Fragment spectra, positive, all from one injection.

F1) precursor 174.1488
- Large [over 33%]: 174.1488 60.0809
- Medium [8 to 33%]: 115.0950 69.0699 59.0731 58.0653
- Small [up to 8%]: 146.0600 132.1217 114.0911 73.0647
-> Ion formula C9H20NO2+; adduct and structure open. Likely class: Carboxylic acids and derivatives. (p = 1.00). Retention time: 1.3 min.

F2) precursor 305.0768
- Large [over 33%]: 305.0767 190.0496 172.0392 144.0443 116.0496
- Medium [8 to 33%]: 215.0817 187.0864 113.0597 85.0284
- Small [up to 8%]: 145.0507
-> C14H13N2O6+; most likely C14H12N2O6 as [M+H]+. No structure assigned. Likely class: Carboxylic acids and derivatives. (p = 0.96). Retention time: 3.2 min.

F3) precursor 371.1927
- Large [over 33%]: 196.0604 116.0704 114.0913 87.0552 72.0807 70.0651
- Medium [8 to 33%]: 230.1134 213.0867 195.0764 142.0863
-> C16H27N4O6+; most likely C16H26N4O6 as [M+H]+. No structure assigned. (p = 0.98). Retention time: 3.6 min.
Chance of each structure for C16H26N4O6 [M+H]+: 0.10 CC(=O)NC(C(=O)NC(CC(N)=O)C(=O)N1CCCC1C(=O)O)C(C)C (in silico); 0.90 something else

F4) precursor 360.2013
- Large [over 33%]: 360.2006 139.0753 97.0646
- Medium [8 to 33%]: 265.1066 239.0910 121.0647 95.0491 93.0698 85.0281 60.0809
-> Main product ions: 265.1066 C14H17O5+, 139.0753 C8H11O2+, 97.0646 C6H9O+, 93.0698 C7H9+, 85.0281 C4H5O2+, 60.0809 C3H10N+. C17H30NO7+; most likely C17H29NO7 as [M+H]+. No structure assigned. Likely class: Fatty Acyls. (p = 0.95). Retention time: 3.6 min.
Chance of each structure for C17H29NO7 [M+H]+: 0.11 C[N+](C)(C)CC(CC(=O)[O-])OC(=O)CC1CCC(CCCC(=O)O)O1 (in silico); 0.89 something else

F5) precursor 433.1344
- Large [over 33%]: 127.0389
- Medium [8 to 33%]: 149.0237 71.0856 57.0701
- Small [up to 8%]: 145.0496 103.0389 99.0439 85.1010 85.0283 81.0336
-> C18H25O12+; most likely C18H24O12 as [M+H]+. No structure assigned. (p = 0.94). Retention time: 3.7 min.
Chance of each structure for C18H24O12 [M+H]+: 0.30 Licoagroside B, Cc1occc(=O)c1OC1OC(COC(=O)CC(C)(O)CC(=O)O)C(O)C(O)C1O; 0.70 something else

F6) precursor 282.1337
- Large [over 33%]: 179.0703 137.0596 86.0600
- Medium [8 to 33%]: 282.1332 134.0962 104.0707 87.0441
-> Main product ions: 137.0596 C8H9O2+, 86.0600 C4H8NO+. Ion formula C14H20NO5+; adduct and structure open. (p = 1.00). Retention time: 3.8 min.

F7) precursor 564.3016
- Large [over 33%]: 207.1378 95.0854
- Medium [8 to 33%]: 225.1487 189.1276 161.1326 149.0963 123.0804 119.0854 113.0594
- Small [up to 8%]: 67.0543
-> Main product ions: 225.1487 C13H21O3+, 207.1378 C13H19O2+, 149.0963 C10H13O+, 95.0854 C7H11+. C26H46NO12+; most likely C26H42O12 as [M+NH4]+. No structure assigned. (p = 0.96). Retention time: 3.9 min.

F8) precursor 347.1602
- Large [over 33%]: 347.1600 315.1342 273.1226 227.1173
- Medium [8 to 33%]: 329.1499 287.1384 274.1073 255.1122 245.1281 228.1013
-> Fragment formulas: 329.1499 C18H21N2O4+, 315.1342 C17H19N2O4+, 287.1384 C16H19N2O3+, 273.1226 C15H17N2O3+, 255.1122 C15H15N2O2+, 227.1173 C14H15N2O+. C18H23N2O5+; most likely C18H22N2O5 as [M+H]+. No structure assigned. (p = 0.94). Retention time: 4.0 min.

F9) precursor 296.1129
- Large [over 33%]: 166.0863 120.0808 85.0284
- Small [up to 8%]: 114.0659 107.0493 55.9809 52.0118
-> Assigned ions: 166.0863 C9H12NO2+, 120.0808 C8H10N+. C14H18NO6+; most likely C14H17NO6 as [M+H]+. No structure assigned. Likely class: Carboxylic acids and derivatives. (p = 0.98). Retention time: 4.0 min.
Chance of each structure for C14H17NO6 [M+H]+: 0.20 O=C(CCC(O)C(=O)O)NC(Cc1ccccc1)C(=O)O (in silico); 0.03 2-[[(1R)-1-carboxy-2-phenylethyl]amino]pentanedioic acid, O=C(O)CCC(NC(Cc1ccccc1)C(=O)O)C(=O)O; 0.77 something else

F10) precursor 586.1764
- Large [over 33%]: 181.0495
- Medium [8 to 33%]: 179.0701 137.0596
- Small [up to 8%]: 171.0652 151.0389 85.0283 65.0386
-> Assigned ions: 181.0495 C9H9O4+, 179.0701 C10H11O3+, 137.0596 C8H9O2+. C25H32NO15+; most likely C25H28O15 as [M+NH4]+. No structure assigned. (p = 0.93). Retention time: 4.1 min.

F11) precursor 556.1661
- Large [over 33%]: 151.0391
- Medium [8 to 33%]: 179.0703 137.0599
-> Fragment formulas: 179.0703 C10H11O3+, 151.0391 C8H7O3+. Tentative composition C24H30NO14+. (p = 0.67). Retention time: 4.2 min.
Chance of each structure for C24H26O14 [M+NH4]+: 0.10 COc1cc(CCC(=O)OC(C(=O)O)C(O)C(O)C(OC(=O)c2ccc(O)c(OC)c2)C(=O)O)ccc1O (in silico); 0.90 something else

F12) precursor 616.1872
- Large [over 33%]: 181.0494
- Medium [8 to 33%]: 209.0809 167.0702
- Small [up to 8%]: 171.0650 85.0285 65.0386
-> C26H34NO16+; most likely C26H30O16 as [M+NH4]+. No structure assigned. (p = 0.96). Retention time: 4.2 min.

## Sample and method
Source: Mus musculus
Mass spectrometer: Q Exactive
Study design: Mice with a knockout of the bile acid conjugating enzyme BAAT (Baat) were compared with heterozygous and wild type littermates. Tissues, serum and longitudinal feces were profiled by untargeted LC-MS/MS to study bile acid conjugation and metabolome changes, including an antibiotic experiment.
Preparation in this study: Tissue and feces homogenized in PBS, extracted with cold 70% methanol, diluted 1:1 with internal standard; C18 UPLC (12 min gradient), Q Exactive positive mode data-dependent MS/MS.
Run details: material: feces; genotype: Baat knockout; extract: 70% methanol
Data set: BAAT knockout mouse metabolome
